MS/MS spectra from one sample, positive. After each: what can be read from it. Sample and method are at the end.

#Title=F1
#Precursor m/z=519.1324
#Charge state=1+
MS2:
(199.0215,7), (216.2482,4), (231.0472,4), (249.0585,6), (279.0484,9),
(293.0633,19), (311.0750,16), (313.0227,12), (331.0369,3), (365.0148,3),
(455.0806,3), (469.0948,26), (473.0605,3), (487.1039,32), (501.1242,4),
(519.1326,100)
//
Ion C19H28NaO15+, likely [M+Na]+ of C19H28O15; structure open. Another ion of the same compound would help confirm this. (p = 0.92). It comes off at 3.2 min.
Annotated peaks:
199.0215 C6H8NaO6+
231.0472 C7H12NaO7+
249.0585 C7H14NaO8+
279.0484 C11H12NaO7+
293.0633 C12H14NaO7+
487.1039 C18H24NaO14+ (CH4O lost)
501.1242 C19H26NaO14+ (H2O lost)
519.1326 precursor

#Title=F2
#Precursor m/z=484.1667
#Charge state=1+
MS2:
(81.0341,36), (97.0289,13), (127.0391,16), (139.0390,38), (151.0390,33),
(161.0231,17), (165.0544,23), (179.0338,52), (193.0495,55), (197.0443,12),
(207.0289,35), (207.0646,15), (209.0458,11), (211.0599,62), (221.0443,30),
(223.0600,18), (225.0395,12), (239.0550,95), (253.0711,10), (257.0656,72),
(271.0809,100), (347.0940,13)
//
The ion is C18H30NO14+. (p = 0.97). It comes off at 3.2 min.
Annotated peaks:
81.0341 C5H5O+
97.0289 C5H5O2+
127.0391 C6H7O3+
139.0390 C7H7O3+
151.0390 C8H7O3+
161.0231 C9H5O3+
165.0544 C9H9O3+
179.0338 C9H7O4+
193.0495 C10H9O4+
197.0443 C9H9O5+
207.0289 C10H7O5+
207.0646 C11H11O4+
209.0458 C10H9O5+
211.0599 C10H11O5+
221.0443 C11H9O5+
223.0600 C11H11O5+
225.0395 C10H9O6+
239.0550 C11H11O6+
253.0711 C12H13O6+
257.0656 C11H13O7+
271.0809 C12H15O7+

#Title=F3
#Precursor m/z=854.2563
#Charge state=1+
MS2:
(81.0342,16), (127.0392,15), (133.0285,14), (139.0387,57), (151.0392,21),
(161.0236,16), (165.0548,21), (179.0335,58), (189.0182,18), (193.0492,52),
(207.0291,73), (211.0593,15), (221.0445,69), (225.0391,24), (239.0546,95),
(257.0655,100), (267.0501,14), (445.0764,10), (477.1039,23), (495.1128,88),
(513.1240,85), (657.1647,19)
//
Ion C34H48NO24+, likely [M+NH4]+ of C34H44O24; structure open. Class: Organooxygen compounds. (p = 0.98). It comes off at 3.2 min.
Annotated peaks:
81.0342 C5H5O+
127.0392 C6H7O3+
133.0285 C8H5O2+
139.0387 C7H7O3+
151.0392 C8H7O3+
161.0236 C9H5O3+
165.0548 C9H9O3+
179.0335 C9H7O4+
193.0492 C10H9O4+
207.0291 C10H7O5+
211.0593 C10H11O5+
221.0445 C11H9O5+
225.0391 C10H9O6+
239.0546 C11H11O6+
257.0655 C11H13O7+
267.0501 C12H11O7+
445.0764 C21H17O11+
477.1039 C22H21O12+
495.1128 C22H23O13+
513.1240 C22H25O14+
657.1647 C28H33O18+
Structure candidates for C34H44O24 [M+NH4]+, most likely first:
0.11 COC(=O)C1=COC(OC2OC(CO)C(O)C(O)C2O)C2C1C1OC1C2(O)C(O)OC=C1C2OC2C2(O)C(C(=O)OC)=COC(OC3OC(CO)C(O)C(O)C3O)C12 (in silico)
0.89 not listed

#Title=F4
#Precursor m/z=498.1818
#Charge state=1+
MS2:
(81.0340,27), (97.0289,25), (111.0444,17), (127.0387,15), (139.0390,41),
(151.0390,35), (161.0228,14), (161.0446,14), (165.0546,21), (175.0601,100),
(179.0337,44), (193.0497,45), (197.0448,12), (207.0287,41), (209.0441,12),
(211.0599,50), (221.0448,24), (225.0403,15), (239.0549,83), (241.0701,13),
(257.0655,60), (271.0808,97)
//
The ion is C19H32NO14+. Class: Prenol lipids. (p = 0.96). It comes off at 3.2 min.
Annotated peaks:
81.0340 C5H5O+
97.0289 C5H5O2+
111.0444 C6H7O2+
127.0387 C6H7O3+
139.0390 C7H7O3+
151.0390 C8H7O3+
161.0228 C9H5O3+
161.0446 C6H9O5+
165.0546 C9H9O3+
175.0601 C7H11O5+
179.0337 C9H7O4+
193.0497 C10H9O4+
197.0448 C9H9O5+
207.0287 C10H7O5+
209.0441 C10H9O5+
211.0599 C10H11O5+
221.0448 C11H9O5+
225.0403 C10H9O6+
239.0549 C11H11O6+
241.0701 C11H13O6+
257.0655 C11H13O7+
271.0808 C12H15O7+

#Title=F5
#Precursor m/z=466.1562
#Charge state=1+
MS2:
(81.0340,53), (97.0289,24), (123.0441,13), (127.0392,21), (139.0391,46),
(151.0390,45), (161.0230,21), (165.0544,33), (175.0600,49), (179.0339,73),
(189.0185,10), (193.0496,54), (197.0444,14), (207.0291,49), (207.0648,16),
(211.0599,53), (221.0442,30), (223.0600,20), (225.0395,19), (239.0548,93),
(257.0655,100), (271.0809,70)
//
The ion is C18H28NO13+. (p = 0.99). It comes off at 3.2 min.
Annotated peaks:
81.0340 C5H5O+
97.0289 C5H5O2+
123.0441 C7H7O2+
127.0392 C6H7O3+
139.0391 C7H7O3+
151.0390 C8H7O3+
161.0230 C9H5O3+
165.0544 C9H9O3+
175.0600 C7H11O5+
179.0339 C9H7O4+
193.0496 C10H9O4+
197.0444 C9H9O5+
207.0291 C10H7O5+
207.0648 C11H11O4+
211.0599 C10H11O5+
221.0442 C11H9O5+
223.0600 C11H11O5+
225.0395 C10H9O6+
239.0548 C11H11O6+
257.0655 C11H13O7+
271.0809 C12H15O7+

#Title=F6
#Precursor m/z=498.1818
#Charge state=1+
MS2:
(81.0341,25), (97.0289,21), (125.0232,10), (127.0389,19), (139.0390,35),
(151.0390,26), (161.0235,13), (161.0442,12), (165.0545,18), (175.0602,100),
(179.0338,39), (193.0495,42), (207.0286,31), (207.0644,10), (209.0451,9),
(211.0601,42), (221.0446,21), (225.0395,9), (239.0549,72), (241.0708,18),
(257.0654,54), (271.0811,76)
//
The ion is C19H32NO14+. Class: Prenol lipids. (p = 0.96). It comes off at 3.2 min.
Annotated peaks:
81.0341 C5H5O+
97.0289 C5H5O2+
125.0232 C6H5O3+
127.0389 C6H7O3+
139.0390 C7H7O3+
151.0390 C8H7O3+
161.0235 C9H5O3+
161.0442 C6H9O5+
165.0545 C9H9O3+
175.0602 C7H11O5+
179.0338 C9H7O4+
193.0495 C10H9O4+
207.0286 C10H7O5+
207.0644 C11H11O4+
209.0451 C10H9O5+
211.0601 C10H11O5+
221.0446 C11H9O5+
225.0395 C10H9O6+
239.0549 C11H11O6+
241.0708 C11H13O6+
257.0654 C11H13O7+
271.0811 C12H15O7+

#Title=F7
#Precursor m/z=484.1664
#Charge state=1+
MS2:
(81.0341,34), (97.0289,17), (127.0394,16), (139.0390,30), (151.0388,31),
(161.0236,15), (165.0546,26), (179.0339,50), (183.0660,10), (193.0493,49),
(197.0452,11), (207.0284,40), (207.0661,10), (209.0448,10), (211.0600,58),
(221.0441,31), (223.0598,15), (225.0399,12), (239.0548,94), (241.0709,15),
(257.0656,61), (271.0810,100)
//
The ion is C18H30NO14+. (p = 0.97). It comes off at 3.2 min.
Annotated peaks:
81.0341 C5H5O+
97.0289 C5H5O2+
127.0394 C6H7O3+
139.0390 C7H7O3+
151.0388 C8H7O3+
161.0236 C9H5O3+
165.0546 C9H9O3+
179.0339 C9H7O4+
183.0660 C9H11O4+
193.0493 C10H9O4+
197.0452 C9H9O5+
207.0284 C10H7O5+
207.0661 C11H11O4+
209.0448 C10H9O5+
211.0600 C10H11O5+
221.0441 C11H9O5+
223.0598 C11H11O5+
225.0399 C10H9O6+
239.0548 C11H11O6+
241.0709 C11H13O6+
257.0656 C11H13O7+
271.0810 C12H15O7+

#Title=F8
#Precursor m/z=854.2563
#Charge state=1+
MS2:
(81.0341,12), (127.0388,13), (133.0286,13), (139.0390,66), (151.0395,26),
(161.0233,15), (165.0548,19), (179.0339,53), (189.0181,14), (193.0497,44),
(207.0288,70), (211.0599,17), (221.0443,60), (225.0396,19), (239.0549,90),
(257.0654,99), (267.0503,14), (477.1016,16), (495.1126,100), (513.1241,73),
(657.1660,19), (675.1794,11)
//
Ion C34H48NO24+, likely [M+NH4]+ of C34H44O24; structure open. Class: Organooxygen compounds. (p = 0.98). It comes off at 3.2 min.
Annotated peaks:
81.0341 C5H5O+
127.0388 C6H7O3+
133.0286 C8H5O2+
139.0390 C7H7O3+
151.0395 C8H7O3+
161.0233 C9H5O3+
165.0548 C9H9O3+
179.0339 C9H7O4+
193.0497 C10H9O4+
207.0288 C10H7O5+
211.0599 C10H11O5+
221.0443 C11H9O5+
225.0396 C10H9O6+
239.0549 C11H11O6+
257.0654 C11H13O7+
267.0503 C12H11O7+
477.1016 C22H21O12+
495.1126 C22H23O13+
513.1241 C22H25O14+
657.1660 C28H33O18+
675.1794 C28H35O19+
Structure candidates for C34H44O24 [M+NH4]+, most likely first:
0.11 COC(=O)C1=COC(OC2OC(CO)C(O)C(O)C2O)C2C1C1OC1C2(O)C(O)OC=C1C2OC2C2(O)C(C(=O)OC)=COC(OC3OC(CO)C(O)C(O)C3O)C12 (in silico)
0.89 not listed

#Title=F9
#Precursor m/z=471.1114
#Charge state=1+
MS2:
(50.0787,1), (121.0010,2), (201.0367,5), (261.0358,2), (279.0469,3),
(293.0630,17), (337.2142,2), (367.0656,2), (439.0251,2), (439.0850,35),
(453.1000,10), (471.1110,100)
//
Ion C18H24NaO13+, likely [M+Na]+ of C18H24O13; structure open. (p = 0.96). It comes off at 3.2 min.
Annotated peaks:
201.0367 C6H10NaO6+
279.0469 C11H12NaO7+
293.0630 C12H14NaO7+
439.0850 C17H20NaO12+ (CH4O lost)
453.1000 C18H22NaO12+ (H2O lost)
471.1110 precursor
Structure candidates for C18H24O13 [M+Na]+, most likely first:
0.11 COC(=O)C1=COC(OC2OC(CO)C(=O)C(O)C2O)C2C(C(=O)OC)CC(O)C12O (in silico)
0.89 not listed

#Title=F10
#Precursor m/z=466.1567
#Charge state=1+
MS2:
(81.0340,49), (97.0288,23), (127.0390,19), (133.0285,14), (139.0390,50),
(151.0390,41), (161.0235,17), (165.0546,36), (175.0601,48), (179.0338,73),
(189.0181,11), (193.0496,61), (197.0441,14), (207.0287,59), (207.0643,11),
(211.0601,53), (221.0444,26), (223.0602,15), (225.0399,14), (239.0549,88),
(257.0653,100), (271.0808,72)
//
Ion C18H28NO13+, likely [M+NH4]+ of C18H24O13; structure open. (p = 0.99). It comes off at 3.2 min.
Annotated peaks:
81.0340 C5H5O+
97.0288 C5H5O2+
127.0390 C6H7O3+
133.0285 C8H5O2+
139.0390 C7H7O3+
151.0390 C8H7O3+
161.0235 C9H5O3+
165.0546 C9H9O3+
175.0601 C7H11O5+
179.0338 C9H7O4+
193.0496 C10H9O4+
197.0441 C9H9O5+
207.0287 C10H7O5+
211.0601 C10H11O5+
221.0444 C11H9O5+
223.0602 C11H11O5+
225.0399 C10H9O6+
239.0549 C11H11O6+
257.0653 C11H13O7+
271.0808 C12H15O7+

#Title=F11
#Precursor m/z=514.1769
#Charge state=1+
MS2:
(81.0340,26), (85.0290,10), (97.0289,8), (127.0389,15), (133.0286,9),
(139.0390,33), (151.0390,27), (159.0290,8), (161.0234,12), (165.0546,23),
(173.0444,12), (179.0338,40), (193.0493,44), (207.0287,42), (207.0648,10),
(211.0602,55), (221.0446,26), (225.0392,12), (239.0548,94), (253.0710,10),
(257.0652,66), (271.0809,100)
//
The ion is C19H32NO15+. (p = 1.00). It comes off at 3.2 min.
Annotated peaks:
81.0340 C5H5O+
85.0290 C4H5O2+
97.0289 C5H5O2+
127.0389 C6H7O3+
133.0286 C8H5O2+
139.0390 C7H7O3+
151.0390 C8H7O3+
159.0290 C6H7O5+
161.0234 C9H5O3+
165.0546 C9H9O3+
173.0444 C7H9O5+
179.0338 C9H7O4+
193.0493 C10H9O4+
207.0287 C10H7O5+
207.0648 C11H11O4+
211.0602 C10H11O5+
221.0446 C11H9O5+
225.0392 C10H9O6+
239.0548 C11H11O6+
253.0710 C12H13O6+
257.0652 C11H13O7+
271.0809 C12H15O7+

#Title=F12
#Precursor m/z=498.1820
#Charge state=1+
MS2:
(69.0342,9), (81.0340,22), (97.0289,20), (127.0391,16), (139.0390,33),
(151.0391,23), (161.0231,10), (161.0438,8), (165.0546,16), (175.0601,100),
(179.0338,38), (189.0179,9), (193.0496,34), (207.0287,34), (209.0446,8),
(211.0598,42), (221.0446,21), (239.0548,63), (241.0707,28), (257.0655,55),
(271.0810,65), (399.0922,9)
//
The ion is C19H32NO14+. Class: Prenol lipids. (p = 0.96). It comes off at 3.3 min.
Annotated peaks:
69.0342 C4H5O+
81.0340 C5H5O+
97.0289 C5H5O2+
127.0391 C6H7O3+
139.0390 C7H7O3+
151.0391 C8H7O3+
161.0231 C9H5O3+
161.0438 C6H9O5+
165.0546 C9H9O3+
175.0601 C7H11O5+
179.0338 C9H7O4+
193.0496 C10H9O4+
207.0287 C10H7O5+
209.0446 C10H9O5+
211.0598 C10H11O5+
221.0446 C11H9O5+
239.0548 C11H11O6+
241.0707 C11H13O6+
257.0655 C11H13O7+
271.0810 C12H15O7+
399.0922 C17H19O11+ (C2H13NO3 lost)

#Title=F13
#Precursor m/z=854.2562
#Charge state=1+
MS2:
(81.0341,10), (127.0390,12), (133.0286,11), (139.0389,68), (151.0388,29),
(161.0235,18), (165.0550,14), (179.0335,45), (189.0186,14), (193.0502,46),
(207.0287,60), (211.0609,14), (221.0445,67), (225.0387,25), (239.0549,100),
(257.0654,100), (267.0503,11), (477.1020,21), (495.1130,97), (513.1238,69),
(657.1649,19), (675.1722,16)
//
Ion C34H48NO24+, likely [M+NH4]+ of C34H44O24; structure open. Class: Organooxygen compounds. (p = 0.98). It comes off at 3.3 min.
Annotated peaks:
81.0341 C5H5O+
127.0390 C6H7O3+
133.0286 C8H5O2+
139.0389 C7H7O3+
151.0388 C8H7O3+
161.0235 C9H5O3+
165.0550 C9H9O3+
179.0335 C9H7O4+
193.0502 C10H9O4+
207.0287 C10H7O5+
211.0609 C10H11O5+
221.0445 C11H9O5+
225.0387 C10H9O6+
239.0549 C11H11O6+
257.0654 C11H13O7+
267.0503 C12H11O7+
477.1020 C22H21O12+
495.1130 C22H23O13+
513.1238 C22H25O14+
657.1649 C28H33O18+
Structure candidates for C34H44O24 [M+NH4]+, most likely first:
0.11 COC(=O)C1=COC(OC2OC(CO)C(O)C(O)C2O)C2C1C1OC1C2(O)C(O)OC=C1C2OC2C2(O)C(C(=O)OC)=COC(OC3OC(CO)C(O)C(O)C3O)C12 (in silico)
0.89 not listed

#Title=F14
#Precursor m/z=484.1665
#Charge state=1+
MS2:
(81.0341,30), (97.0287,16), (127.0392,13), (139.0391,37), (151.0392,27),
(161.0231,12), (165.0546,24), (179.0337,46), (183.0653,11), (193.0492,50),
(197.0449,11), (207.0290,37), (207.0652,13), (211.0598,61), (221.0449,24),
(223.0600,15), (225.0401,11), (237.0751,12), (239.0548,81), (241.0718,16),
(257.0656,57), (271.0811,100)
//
The ion is C18H30NO14+. (p = 0.97). It comes off at 3.3 min.
Annotated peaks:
81.0341 C5H5O+
97.0287 C5H5O2+
127.0392 C6H7O3+
139.0391 C7H7O3+
151.0392 C8H7O3+
161.0231 C9H5O3+
165.0546 C9H9O3+
179.0337 C9H7O4+
183.0653 C9H11O4+
193.0492 C10H9O4+
197.0449 C9H9O5+
207.0290 C10H7O5+
207.0652 C11H11O4+
211.0598 C10H11O5+
221.0449 C11H9O5+
223.0600 C11H11O5+
225.0401 C10H9O6+
237.0751 C12H13O5+
239.0548 C11H11O6+
241.0718 C11H13O6+
257.0656 C11H13O7+
271.0811 C12H15O7+

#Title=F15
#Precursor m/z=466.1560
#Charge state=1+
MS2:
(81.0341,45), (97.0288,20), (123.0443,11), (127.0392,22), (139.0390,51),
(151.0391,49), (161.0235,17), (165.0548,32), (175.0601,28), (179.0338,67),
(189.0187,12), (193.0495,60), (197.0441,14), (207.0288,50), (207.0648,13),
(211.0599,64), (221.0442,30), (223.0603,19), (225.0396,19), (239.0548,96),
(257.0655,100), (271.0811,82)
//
The ion is C18H28NO13+. (p = 0.99). It comes off at 3.3 min.
Annotated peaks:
81.0341 C5H5O+
97.0288 C5H5O2+
123.0443 C7H7O2+
127.0392 C6H7O3+
139.0390 C7H7O3+
151.0391 C8H7O3+
161.0235 C9H5O3+
165.0548 C9H9O3+
175.0601 C7H11O5+
179.0338 C9H7O4+
193.0495 C10H9O4+
197.0441 C9H9O5+
207.0288 C10H7O5+
207.0648 C11H11O4+
211.0599 C10H11O5+
221.0442 C11H9O5+
223.0603 C11H11O5+
225.0396 C10H9O6+
239.0548 C11H11O6+
257.0655 C11H13O7+
271.0811 C12H15O7+

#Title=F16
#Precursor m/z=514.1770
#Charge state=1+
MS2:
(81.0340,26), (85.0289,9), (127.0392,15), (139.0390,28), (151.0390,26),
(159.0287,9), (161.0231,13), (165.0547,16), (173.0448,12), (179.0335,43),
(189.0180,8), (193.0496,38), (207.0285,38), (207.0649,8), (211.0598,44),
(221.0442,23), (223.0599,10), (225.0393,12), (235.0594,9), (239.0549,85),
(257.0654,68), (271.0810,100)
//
Ion C19H32NO15+, likely [M+NH4]+ of C19H28O15; structure open. (p = 0.99). It comes off at 3.3 min.
Annotated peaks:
81.0340 C5H5O+
85.0289 C4H5O2+
127.0392 C6H7O3+
139.0390 C7H7O3+
151.0390 C8H7O3+
159.0287 C6H7O5+
161.0231 C9H5O3+
165.0547 C9H9O3+
173.0448 C7H9O5+
179.0335 C9H7O4+
193.0496 C10H9O4+
207.0285 C10H7O5+
207.0649 C11H11O4+
211.0598 C10H11O5+
221.0442 C11H9O5+
223.0599 C11H11O5+
225.0393 C10H9O6+
235.0594 C12H11O5+
239.0549 C11H11O6+
257.0654 C11H13O7+
271.0810 C12H15O7+

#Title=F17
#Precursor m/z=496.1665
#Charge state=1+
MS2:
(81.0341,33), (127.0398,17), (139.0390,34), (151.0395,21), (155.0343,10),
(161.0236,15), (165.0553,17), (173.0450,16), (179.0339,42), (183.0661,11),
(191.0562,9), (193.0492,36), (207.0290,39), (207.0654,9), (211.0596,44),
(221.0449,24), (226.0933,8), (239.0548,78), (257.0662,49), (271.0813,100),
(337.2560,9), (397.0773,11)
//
The ion is C19H30NO14+. Class: Prenol lipids. (p = 1.00). It comes off at 3.3 min.
Annotated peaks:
81.0341 C5H5O+
127.0398 C6H7O3+
139.0390 C7H7O3+
151.0395 C8H7O3+
155.0343 C7H7O4+
161.0236 C9H5O3+
165.0553 C9H9O3+
173.0450 C7H9O5+
179.0339 C9H7O4+
183.0661 C9H11O4+
191.0562 C7H11O6+
193.0492 C10H9O4+
207.0290 C10H7O5+
207.0654 C11H11O4+
211.0596 C10H11O5+
221.0449 C11H9O5+
226.0933 C7H16NO7+
239.0548 C11H11O6+
257.0662 C11H13O7+
271.0813 C12H15O7+
397.0773 C17H17O11+ (C2H13NO3 lost)

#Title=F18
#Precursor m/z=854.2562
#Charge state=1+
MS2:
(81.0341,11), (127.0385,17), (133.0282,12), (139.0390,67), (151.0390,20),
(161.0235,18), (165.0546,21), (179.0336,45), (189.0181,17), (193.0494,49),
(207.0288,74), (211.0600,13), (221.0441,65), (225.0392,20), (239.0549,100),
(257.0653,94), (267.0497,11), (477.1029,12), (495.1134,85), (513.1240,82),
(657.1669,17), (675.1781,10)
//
Ion C34H48NO24+, likely [M+NH4]+ of C34H44O24; structure open. Class: Organooxygen compounds. (p = 0.98). It comes off at 3.3 min.
Annotated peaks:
81.0341 C5H5O+
127.0385 C6H7O3+
133.0282 C8H5O2+
139.0390 C7H7O3+
151.0390 C8H7O3+
161.0235 C9H5O3+
165.0546 C9H9O3+
179.0336 C9H7O4+
193.0494 C10H9O4+
207.0288 C10H7O5+
211.0600 C10H11O5+
221.0441 C11H9O5+
225.0392 C10H9O6+
239.0549 C11H11O6+
257.0653 C11H13O7+
267.0497 C12H11O7+
477.1029 C22H21O12+
495.1134 C22H23O13+
513.1240 C22H25O14+
657.1669 C28H33O18+
675.1781 C28H35O19+
Structure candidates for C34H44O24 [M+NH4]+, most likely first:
0.11 COC(=O)C1=COC(OC2OC(CO)C(O)C(O)C2O)C2C1C1OC1C2(O)C(O)OC=C1C2OC2C2(O)C(C(=O)OC)=COC(OC3OC(CO)C(O)C(O)C3O)C12 (in silico)
0.89 not listed

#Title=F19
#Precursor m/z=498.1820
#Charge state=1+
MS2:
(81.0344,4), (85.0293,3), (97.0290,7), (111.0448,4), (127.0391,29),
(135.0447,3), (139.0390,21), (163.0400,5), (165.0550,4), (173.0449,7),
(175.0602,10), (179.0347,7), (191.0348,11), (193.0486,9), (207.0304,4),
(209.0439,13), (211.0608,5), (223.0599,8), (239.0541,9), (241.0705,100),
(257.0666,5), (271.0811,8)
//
The ion is C19H32NO14+. Class: Prenol lipids. (p = 0.99). It comes off at 3.3 min.
Annotated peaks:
97.0290 C5H5O2+
111.0448 C6H7O2+
127.0391 C6H7O3+
139.0390 C7H7O3+
163.0400 C9H7O3+
173.0449 C7H9O5+
175.0602 C7H11O5+
179.0347 C9H7O4+
191.0348 C10H7O4+
209.0439 C10H9O5+
211.0608 C10H11O5+
223.0599 C11H11O5+
239.0541 C11H11O6+
241.0705 C11H13O6+
257.0666 C11H13O7+
271.0811 C12H15O7+

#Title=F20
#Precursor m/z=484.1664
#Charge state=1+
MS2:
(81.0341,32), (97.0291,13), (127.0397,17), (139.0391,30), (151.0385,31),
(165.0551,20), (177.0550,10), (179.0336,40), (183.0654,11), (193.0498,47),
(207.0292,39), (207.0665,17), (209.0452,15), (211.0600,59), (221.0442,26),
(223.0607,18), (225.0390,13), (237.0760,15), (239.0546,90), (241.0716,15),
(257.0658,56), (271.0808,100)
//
The ion is C18H30NO14+. (p = 0.97). It comes off at 3.3 min.
Annotated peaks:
81.0341 C5H5O+
97.0291 C5H5O2+
127.0397 C6H7O3+
139.0391 C7H7O3+
151.0385 C8H7O3+
165.0551 C9H9O3+
177.0550 C10H9O3+
179.0336 C9H7O4+
183.0654 C9H11O4+
193.0498 C10H9O4+
207.0292 C10H7O5+
207.0665 C11H11O4+
209.0452 C10H9O5+
211.0600 C10H11O5+
221.0442 C11H9O5+
223.0607 C11H11O5+
225.0390 C10H9O6+
237.0760 C12H13O5+
239.0546 C11H11O6+
241.0716 C11H13O6+
257.0658 C11H13O7+
271.0808 C12H15O7+

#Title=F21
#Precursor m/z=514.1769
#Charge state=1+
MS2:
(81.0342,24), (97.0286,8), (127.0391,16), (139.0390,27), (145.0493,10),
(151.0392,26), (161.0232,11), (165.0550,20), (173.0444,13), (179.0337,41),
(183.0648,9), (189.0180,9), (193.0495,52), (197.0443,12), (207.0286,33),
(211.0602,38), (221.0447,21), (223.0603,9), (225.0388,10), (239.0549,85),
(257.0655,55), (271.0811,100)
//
The ion is C19H32NO15+. (p = 1.00). It comes off at 3.3 min.
Annotated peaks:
81.0342 C5H5O+
97.0286 C5H5O2+
127.0391 C6H7O3+
139.0390 C7H7O3+
145.0493 C6H9O4+
151.0392 C8H7O3+
161.0232 C9H5O3+
165.0550 C9H9O3+
173.0444 C7H9O5+
179.0337 C9H7O4+
183.0648 C9H11O4+
193.0495 C10H9O4+
197.0443 C9H9O5+
207.0286 C10H7O5+
211.0602 C10H11O5+
221.0447 C11H9O5+
223.0603 C11H11O5+
225.0388 C10H9O6+
239.0549 C11H11O6+
257.0655 C11H13O7+
271.0811 C12H15O7+

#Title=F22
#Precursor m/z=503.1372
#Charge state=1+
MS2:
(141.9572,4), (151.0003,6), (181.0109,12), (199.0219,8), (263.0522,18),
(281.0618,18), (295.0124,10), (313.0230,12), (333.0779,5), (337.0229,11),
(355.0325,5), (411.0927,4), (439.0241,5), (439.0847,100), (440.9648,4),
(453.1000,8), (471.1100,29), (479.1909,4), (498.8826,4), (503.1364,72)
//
Unassigned. It comes off at 3.3 min.

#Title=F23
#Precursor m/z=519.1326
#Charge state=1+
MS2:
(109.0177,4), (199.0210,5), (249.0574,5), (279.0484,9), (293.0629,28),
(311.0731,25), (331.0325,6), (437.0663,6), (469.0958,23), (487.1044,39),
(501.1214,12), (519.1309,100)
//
Ion C19H28NaO15+, likely [M+Na]+ of C19H28O15; structure open. Another ion of the same compound would help confirm this. (p = 0.92). It comes off at 3.3 min.
Annotated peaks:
199.0210 C6H8NaO6+
249.0574 C7H14NaO8+
279.0484 C11H12NaO7+
293.0629 C12H14NaO7+
311.0731 C12H16NaO8+
487.1044 C18H24NaO14+ (CH4O lost)
501.1214 C19H26NaO14+ (H2O lost)
519.1309 precursor

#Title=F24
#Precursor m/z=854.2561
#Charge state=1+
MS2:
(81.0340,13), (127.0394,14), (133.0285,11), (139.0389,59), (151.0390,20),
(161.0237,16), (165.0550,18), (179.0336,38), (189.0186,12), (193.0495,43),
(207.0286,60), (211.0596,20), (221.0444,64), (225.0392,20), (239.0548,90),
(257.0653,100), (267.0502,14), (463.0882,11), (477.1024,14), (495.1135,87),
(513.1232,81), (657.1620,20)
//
The ion is C34H48NO24+. Class: Organooxygen compounds. (p = 0.98). It comes off at 3.3 min.
Annotated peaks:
81.0340 C5H5O+
127.0394 C6H7O3+
133.0285 C8H5O2+
139.0389 C7H7O3+
151.0390 C8H7O3+
161.0237 C9H5O3+
165.0550 C9H9O3+
179.0336 C9H7O4+
193.0495 C10H9O4+
207.0286 C10H7O5+
211.0596 C10H11O5+
221.0444 C11H9O5+
225.0392 C10H9O6+
239.0548 C11H11O6+
257.0653 C11H13O7+
267.0502 C12H11O7+
463.0882 C21H19O12+
477.1024 C22H21O12+
495.1135 C22H23O13+
513.1232 C22H25O14+
657.1620 C20H35NO23+•

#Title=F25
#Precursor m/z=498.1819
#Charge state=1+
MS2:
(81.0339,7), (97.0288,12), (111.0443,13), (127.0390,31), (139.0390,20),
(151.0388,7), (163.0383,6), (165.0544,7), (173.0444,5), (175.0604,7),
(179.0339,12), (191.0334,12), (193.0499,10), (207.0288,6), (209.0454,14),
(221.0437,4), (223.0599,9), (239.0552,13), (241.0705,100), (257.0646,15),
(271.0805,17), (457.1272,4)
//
The ion is C19H32NO14+. Class: Prenol lipids. (p = 0.99). It comes off at 3.3 min.
Annotated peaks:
81.0339 C5H5O+
97.0288 C5H5O2+
111.0443 C6H7O2+
127.0390 C6H7O3+
139.0390 C7H7O3+
151.0388 C8H7O3+
163.0383 C9H7O3+
165.0544 C9H9O3+
173.0444 C7H9O5+
175.0604 C7H11O5+
179.0339 C9H7O4+
191.0334 C10H7O4+
193.0499 C10H9O4+
207.0288 C10H7O5+
209.0454 C10H9O5+
221.0437 C11H9O5+
223.0599 C11H11O5+
239.0552 C11H11O6+
241.0705 C11H13O6+
257.0646 C11H13O7+
271.0805 C12H15O7+

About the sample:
Species: Pentas
MS platform: Orbitrap Fusion
Study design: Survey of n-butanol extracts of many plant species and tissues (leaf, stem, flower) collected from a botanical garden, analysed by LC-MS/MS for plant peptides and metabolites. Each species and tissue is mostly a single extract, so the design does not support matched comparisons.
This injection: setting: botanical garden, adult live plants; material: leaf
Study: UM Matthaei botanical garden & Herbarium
Tags: Plant peptides
